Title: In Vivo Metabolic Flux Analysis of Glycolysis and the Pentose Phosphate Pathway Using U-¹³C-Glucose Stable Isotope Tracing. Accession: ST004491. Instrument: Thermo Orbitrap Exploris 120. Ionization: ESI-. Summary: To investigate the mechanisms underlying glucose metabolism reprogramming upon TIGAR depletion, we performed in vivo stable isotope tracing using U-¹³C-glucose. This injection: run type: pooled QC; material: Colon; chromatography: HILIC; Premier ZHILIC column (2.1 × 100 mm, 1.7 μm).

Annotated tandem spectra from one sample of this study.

{"spectrum": 607, "selectedIonMz": 167.0462, "ce": 40, "chargeState": "1-", "rtSec": 60, "mz": [70.0299, 106.9190, 123.0567, 148.9736, 167.0468], "y": [100, 8, 11, 30, 31], "assignment": ["C3H4NO- (C4H3NO2 lost)", "", "C6H7N2O- (CO2 lost)", "", "precursor"]}
Assignment: Composition C7H7N2O3-; not identified further. Confidence 0.97.
Candidates for C7H8N2O3 [M-H]-, with the chance of each: 4-(2-cyanoethylamino)-4-oxobut-2-enoic acid, N#CCCNC(=O)C=CC(=O)O 0.11 | N-(prop-2-enoylcarbamoyl)prop-2-enamide, C=CC(=O)NC(=O)NC(=O)C=C 0.10 | other 0.79

{"spectrum": 623, "selectedIonMz": 162.0771, "ce": 40, "chargeState": "1-", "rtSec": 61, "mz": [59.0139, 70.0300, 72.0457, 88.0406, 96.0458, 112.0403, 114.0565, 115.9208, 117.9291, 120.0667, 144.0670, 162.0773], "y": [100, 18, 21, 9, 9, 13, 22, 16, 6, 86, 28, 42], "assignment": ["C2H3O2-", "C3H4NO- (C3H8O3 lost)", "C3H6NO- (C3H6O3 lost)", "C3H6NO2- (C3H6O2 lost)", "C5H6NO- (CH6O3 lost)", "C5H6NO2- (CH6O2 lost)", "C5H8NO2- (CH4O2 lost)", "", "", "C4H10NO3- (C2H2O lost)", "C6H10NO3- (H2O lost)", "precursor"]}
Assignment: C6H12NO4-; most likely C6H13NO4 as [M-H]-. No structure assigned. Confidence 0.95.

{"spectrum": 634, "selectedIonMz": 203.0020, "ce": 40, "chargeState": "1-", "rtSec": 62, "mz": [59.0138, 123.0452, 159.0329, 173.1003, 201.0717, 203.0027], "y": [100, 45, 4, 3, 33, 14], "assignment": ["C2H3O2-", "C7H7O2- (SO3 lost)", "", "", "", "precursor"]}
Assignment: Composition C7H7O5S-; not identified further. Confidence 0.95.

{"spectrum": 657, "selectedIonMz": 175.0182, "ce": 40, "chargeState": "1-", "rtSec": 65, "mz": [59.0140, 67.0303, 79.9573, 80.9652, 106.9806, 154.9472, 156.9450, 175.0182], "y": [10, 17, 34, 80, 16, 4, 14, 100], "assignment": ["C2H3O2-", "C3H3N2-", "", "HO3S- (C5H6N2 lost)", "C2H3O3S- (C3H4N2 lost)", "", "", "precursor"]}
Assignment: Composition C5H7N2O3S-; not identified further. Confidence 1.00.

{"spectrum": 762, "selectedIonMz": 152.0353, "ce": 40, "chargeState": "1-", "rtSec": 75, "mz": [50.0037, 66.0350, 68.0142, 69.0347, 79.0192, 79.9579, 80.0504, 81.0224, 82.0298, 94.0299, 96.0455, 97.0302, 109.0174, 124.0405, 152.0350], "y": [18, 19, 67, 12, 33, 11, 14, 12, 41, 15, 58, 15, 46, 100, 75], "assignment": ["C3N-", "C4H4N- (C3H2O3 lost)", "C3H2NO- (C4H4O2 lost)", "C4H5O- (C3HNO2 lost)", "C5H3O- (C2H3NO2 lost)", "", "C5H6N- (C2O3 lost)", "C4H3NO-•", "C4H4NO- (C3H2O2 lost)", "C5H4NO- (C2H2O2 lost)", "C5H6NO- (C2O2 lost)", "C5H5O2- (C2HNO lost)", "C5H3NO2-•", "C6H6NO2- (CO lost)", "precursor"]}
Assignment: Composition C7H6NO3-; not identified further. Confidence 1.00.

{"spectrum": 768, "selectedIonMz": 200.0564, "ce": 40, "chargeState": "1-", "rtSec": 76, "mz": [59.0138, 66.0348, 82.0299, 83.0332, 110.0247, 111.0282, 157.0357, 159.0149], "y": [100, 1, 2, 3, 3, 5, 5, 2], "assignment": ["C2H3O2-", "", "", "", "", "", "", ""]}
Assignment: Ion formula probably C8H10NO5-. Confidence 0.78.

{"spectrum": 773, "selectedIonMz": 150.0230, "ce": 40, "chargeState": "1-", "rtSec": 76, "mz": [79.9573, 80.9651, 106.9809, 133.0157, 150.0230], "y": [63, 100, 2, 2, 81], "assignment": ["", "HO3S- (C4H7N lost)", "", "", "precursor"]}
Assignment: C4H8NO3S-; most likely C4H9NO3S as [M-H]-. No structure assigned. Confidence 0.99.
Candidates for C4H9NO3S [M-H]-, with the chance of each: 2-(ethylideneamino)ethanesulfonic acid, CC=NCCS(=O)(=O)O 0.23 | 1-(ethenylamino)ethanesulfonic acid, C=CNC(C)S(=O)(=O)O 0.21 | pyrrolidine-2-sulfonic acid, O=S(=O)(O)C1CCCN1 0.07 | other 0.49

{"spectrum": 777, "selectedIonMz": 194.0129, "ce": 40, "chargeState": "1-", "rtSec": 77, "mz": [79.9574, 80.9652, 86.0247, 106.9808, 121.9916, 124.0074, 130.0503, 133.9918, 152.0029, 194.0128], "y": [25, 26, 10, 12, 3, 59, 1, 1, 1, 100], "assignment": ["", "HO3S-", "C3H4NO2-", "C2H3O3S- (C3H5NO2 lost)", "C2H4NO3S- (C3H4O2 lost)", "C2H6NO3S- (C3H2O2 lost)", "", "", "", "precursor"]}
Assignment: Composition C5H8NO5S-; not identified further. Confidence 0.96.
